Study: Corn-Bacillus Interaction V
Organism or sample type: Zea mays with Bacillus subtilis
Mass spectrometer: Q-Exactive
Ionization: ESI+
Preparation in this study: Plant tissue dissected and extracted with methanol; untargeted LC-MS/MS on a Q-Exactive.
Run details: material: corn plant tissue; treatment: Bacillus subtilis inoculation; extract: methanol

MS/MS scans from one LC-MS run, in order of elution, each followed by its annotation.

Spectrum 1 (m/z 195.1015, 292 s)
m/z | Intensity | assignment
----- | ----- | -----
79.054 | 4 | C6H7+
81.070 | 10 | C6H9+
93.070 | 8 | C7H9+
95.049 | 83 | C6H7O+
95.085 | 4 | C7H11+
96.052 | 6 | 
113.964 | 16 | 
121.028 | 8 | C7H5O2+
122.060 | 4 | 
123.080 | 12 | C8H11O+
131.974 | 7 | 
135.044 | 25 | C8H7O2+
136.047 | 6 | 
140.070 | 6 | 
149.060 | 24 | C9H9O2+
149.132 | 4 | 
150.055 | 49 | 
167.070 | 100 | C9H11O3+
168.074 | 13 | 
178.050 | 68 | 
179.054 | 5 | 
195.101 | 6 | precursor
ID: Ion C11H15O3+, likely [M+H]+ of C11H14O3; structure open.
Ranked candidates for C11H14O3 [M+H]+: 0.10 Butyl paraben, CCCCOC(=O)c1ccc(O)cc1; 0.07 Ethyl 4-ethoxybenzoate, CCOC(=O)c1ccc(OCC)cc1; 0.07 ethyl 3-ethoxybenzoate, CCOC(=O)c1cccc(OCC)c1; 0.76 other

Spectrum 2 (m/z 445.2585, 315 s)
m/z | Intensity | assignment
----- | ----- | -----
81.070 | 81 | C6H9+
83.049 | 55 | C5H7O+
93.070 | 52 | C7H9+
95.049 | 33 | C6H7O+
95.086 | 41 | C7H11+
107.049 | 46 | C7H7O+
109.065 | 27 | C7H9O+
133.101 | 32 | C10H13+
135.080 | 33 | C9H11O+
135.117 | 42 | C10H15+
149.133 | 36 | C11H17+
153.055 | 100 | C8H9O3+
159.117 | 47 | C12H15+
161.096 | 27 | C11H13O+
167.034 | 29 | C8H7O4+
175.075 | 28 | C11H11O2+
177.127 | 55 | C12H17O+
181.086 | 42 | C10H13O3+
187.112 | 30 | C13H15O+
189.091 | 38 | C12H13O2+
207.102 | 42 | C12H15O3+
413.232 | 47 | C25H33O5+
ID: Ion formula C26H37O6+; adduct and structure open.

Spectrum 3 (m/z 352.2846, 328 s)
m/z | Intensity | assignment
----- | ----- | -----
81.070 | 17 | C6H9+
93.070 | 12 | C7H9+
95.086 | 21 | C7H11+
97.065 | 37 | C6H9O+
105.070 | 13 | C8H9+
107.085 | 16 | C8H11+
109.101 | 26 | C8H13+
119.087 | 16 | 
121.101 | 16 | C9H13+
133.101 | 13 | C10H13+
135.118 | 12 | 
136.112 | 53 | C9H14N+
137.096 | 32 | C9H13O+
155.107 | 50 | C9H15O2+
164.107 | 25 | C10H14NO+
182.118 | 90 | C10H16NO2+
200.128 | 100 | C10H18NO3+
219.175 | 17 | C15H23O+
230.140 | 17 | 
275.200 | 50 | C18H27O2+
307.227 | 13 | C19H31O3+
312.253 | 15 | C18H34NO3+
ID: Ion formula probably C21H38NO3+.

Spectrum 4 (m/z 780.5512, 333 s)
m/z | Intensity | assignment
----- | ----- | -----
81.070 | 4 | 
86.097 | 27 | C5H12N+
95.085 | 4 | 
125.000 | 6 | 
146.982 | 42 | C2H5NaO4P+
184.073 | 100 | 
575.503 | 4 | 
597.485 | 16 | 
598.489 | 8 | 
721.478 | 10 | C39H71NaO8P+
722.481 | 5 | 
780.551 | 9 | precursor
ID: Ion formula C42H80NNaO8P+; adduct and structure open.

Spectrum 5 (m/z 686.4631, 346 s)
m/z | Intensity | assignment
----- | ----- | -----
81.070 | 9 | C6H9+
83.049 | 7 | C5H7O+
93.070 | 5 | C7H9+
95.086 | 11 | C7H11+
107.049 | 17 | C7H7O+
107.086 | 4 | 
109.101 | 5 | C8H13+
121.101 | 4 | C9H13+
135.117 | 4 | C10H15+
149.060 | 13 | C9H9O2+
163.112 | 8 | C11H15O+
173.081 | 4 | 
205.122 | 4 | C13H17O2+
219.174 | 18 | C15H23O+
279.122 | 100 | C15H19O5+
280.125 | 17 | 
335.185 | 14 | C19H27O5+
445.185 | 59 | C24H29O8+
446.189 | 17 | 
501.248 | 5 | C28H37O8+
573.487 | 17 | 
574.491 | 8 | 
ID: Ion C40H64NO8+, likely [M+NH4]+ of C40H60O8; structure open. Class: Benzene and substituted derivatives.
Ranked candidates for C40H60O8 [M+NH4]+: 0.19 CC(C)(C)c1cc(CCC(=O)OCC2(COC(=O)CCc3cc(C(C)(C)C)c(O)c(C(C)(C)C)c3)COCOC2)cc(C(C)(C)C)c1O (in silico); 0.05 CC(COC=O)(COC(=O)CCc1cc(C(C)(C)C)c(O)c(C(C)(C)C)c1)COC(=O)CCc1cc(C(C)(C)C)c(O)c(C(C)(C)C)c1; 0.76 other

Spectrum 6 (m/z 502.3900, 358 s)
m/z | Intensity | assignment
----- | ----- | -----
81.071 | 4 | 
97.066 | 7 | C6H9O+
98.097 | 4 | 
122.061 | 11 | 
124.076 | 19 | C7H10NO+
136.076 | 48 | C8H10NO+
140.070 | 19 | C7H10NO2+
176.145 | 3 | 
177.057 | 4 | 
204.141 | 14 | 
222.149 | 100 | C13H20NO2+
223.152 | 14 | 
484.378 | 34 | C31H50NO3+
485.384 | 12 | 
ID: Ion formula C31H52NO4+; adduct and structure open.

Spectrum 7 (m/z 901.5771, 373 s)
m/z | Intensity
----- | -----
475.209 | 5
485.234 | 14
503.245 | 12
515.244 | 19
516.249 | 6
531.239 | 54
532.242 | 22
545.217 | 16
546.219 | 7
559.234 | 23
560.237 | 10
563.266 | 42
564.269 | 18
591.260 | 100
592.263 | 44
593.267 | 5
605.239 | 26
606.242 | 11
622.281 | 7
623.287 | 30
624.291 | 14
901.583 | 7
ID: Unassigned.

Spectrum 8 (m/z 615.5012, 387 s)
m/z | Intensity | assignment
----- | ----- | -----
81.070 | 82 | C6H9+
83.086 | 30 | C6H11+
93.070 | 54 | C7H9+
95.086 | 100 | C7H11+
105.070 | 31 | C8H9+
107.085 | 43 | C8H11+
109.101 | 52 | C8H13+
119.086 | 40 | C9H11+
121.101 | 56 | C9H13+
123.117 | 26 | C9H15+
133.101 | 35 | C10H13+
135.117 | 41 | C10H15+
145.101 | 32 | C11H13+
147.117 | 30 | C11H15+
149.133 | 24 | C11H17+
159.119 | 27 | 
165.130 | 26 | 
261.221 | 25 | C18H29O+
335.257 | 27 | C21H35O3+
337.274 | 32 | C21H37O3+
597.488 | 28 | C39H65O4+
615.502 | 87 | precursor
ID: Ion C39H67O5+, likely [M+H]+ of C39H66O5; structure open. Class: Glycerolipids.

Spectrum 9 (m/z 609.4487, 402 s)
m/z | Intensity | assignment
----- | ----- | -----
282.283 | 1 | 
316.122 | 1 | 
329.208 | 10 | C19H30NaO3+
330.211 | 2 | 
609.449 | 100 | precursor
ID: Ion formula C37H62NaO5+; adduct and structure open. Another ion of the same compound would help confirm this.

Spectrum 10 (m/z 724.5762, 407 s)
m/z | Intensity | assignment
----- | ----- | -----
79.055 | 6 | 
81.070 | 8 | 
93.070 | 7 | C7H9+
94.065 | 6 | C6H8N+
95.086 | 7 | C7H11+
105.071 | 5 | 
107.087 | 5 | 
109.102 | 6 | 
119.085 | 7 | C9H11+
121.101 | 7 | C9H13+
133.103 | 3 | 
135.118 | 4 | 
250.253 | 6 | C17H32N+
262.213 | 4 | 
262.227 | 5 | 
262.253 | 100 | C18H32N+
263.256 | 22 | 
280.263 | 6 | C18H34NO+
544.509 | 10 | C36H66NO2+
545.522 | 5 | 
546.533 | 5 | 
597.489 | 12 | 
ID: [M+H]+ of C42H77NO8. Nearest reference: HexCer 18:2;O2/18:1; the fit is partial.
